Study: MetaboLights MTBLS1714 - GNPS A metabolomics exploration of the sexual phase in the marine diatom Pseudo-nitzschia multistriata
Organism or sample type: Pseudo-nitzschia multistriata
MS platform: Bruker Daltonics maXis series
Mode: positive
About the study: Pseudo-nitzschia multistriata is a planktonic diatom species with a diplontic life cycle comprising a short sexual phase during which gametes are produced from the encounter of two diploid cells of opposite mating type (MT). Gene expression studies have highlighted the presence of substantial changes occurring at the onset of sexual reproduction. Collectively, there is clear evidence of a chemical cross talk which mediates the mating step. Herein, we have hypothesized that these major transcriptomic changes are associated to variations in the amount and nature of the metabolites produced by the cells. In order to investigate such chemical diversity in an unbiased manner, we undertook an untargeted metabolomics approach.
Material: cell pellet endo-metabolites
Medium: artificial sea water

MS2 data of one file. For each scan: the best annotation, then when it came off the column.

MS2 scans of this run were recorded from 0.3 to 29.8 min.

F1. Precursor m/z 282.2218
strong (>30%): 282.222 [precursor]
medium (5-30%): 134.096 [C9H12N+] 106.065 [C7H8N+]
weak (<5%): 247.243 211.134 210.127 [C15H16N+ (loss of C5H12)] 149.132 [C11H17+] 135.117 [C10H15+] 135.100 133.089 119.073 97.101 [C7H13+] 97.065 94.065 [C6H8N+] 93.070 [C7H9+] 93.057 83.085 [C6H11+] 69.070 [C5H9+]
What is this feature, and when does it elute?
Likely formula C20H27N ([M+H]+, ion C20H28N+). (p = 0.98). Retention time: 19.0 min.

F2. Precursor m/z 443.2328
strong (>30%): 443.233 [precursor] 399.171 [C25H23N2O3+ (loss of C3H8)] 355.108
medium (5-30%): 400.173 385.167 356.111
weak (<5%): 413.185 [C26H25N2O3+ (loss of C2H6)] 401.178 371.141 [C23H19N2O3+ (loss of C5H12)] 369.123 341.105
Identity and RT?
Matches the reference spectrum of Rhodamine B. Formula C28H30N2O3, ion [M+H]+, structure C(=O)([O-])c1ccccc1-c1c2ccc(N(CC)CC)cc2[o+]c2cc(N(CC)CC)ccc12. The spectrum does not separate it from Rhodamine B base (CCN(CC)c1ccc2c(c1)Oc1cc(N(CC)CC)ccc1C21OC(=O)c2ccccc21). Retention time: 13.9 min.

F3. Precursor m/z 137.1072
strong (>30%): 137.108 [precursor] 121.089 [C8H11N+•] 120.081 [C8H10N+ (loss of NH3)]
medium (5-30%): 122.086 79.054 [C6H7+ (loss of C2H6N2)] 77.038 [C6H5+ (loss of C2H8N2)]
Which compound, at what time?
Likely formula C8H12N2 ([M+H]+, ion C8H13N2+). (p = 0.93). Retention time: 26.4 min.

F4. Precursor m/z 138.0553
strong (>30%): 138.055 [precursor]
medium (5-30%): 106.029 [C6H4NO+ (loss of CH4O)] 96.044 [C5H6NO+ (loss of C2H2O)] 94.065 [C6H8N+ (loss of CO2)] 78.034 [C5H4N+ (loss of C2H4O2)]
weak (<5%): 79.041 [C5H5N+•]
Annotation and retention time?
Ion formula C7H8NO2+; adduct and structure open. (p = 1.00). Retention time: 1.4 min.

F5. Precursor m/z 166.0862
strong (>30%): 120.081 [C8H10N+ phenylalanine immonium]
medium (5-30%): 131.049 [C9H7O+ (loss of H2O + NH3)] 121.084 103.054 [C8H7+ (loss of CH5NO2)] 84.960 77.038 [C6H5+ phenyl]
What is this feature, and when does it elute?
C9H11NO2, seen as [M+H]+; assigned to Phenylalanine, NC(Cc1ccccc1)C(=O)O. Likely class: Carboxylic acids and derivatives. (p = 0.90). Retention time: 3.3 min.
Chance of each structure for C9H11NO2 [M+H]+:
Phenylalanine, NC(Cc1ccccc1)C(=O)O: 0.90
none of these: 0.10
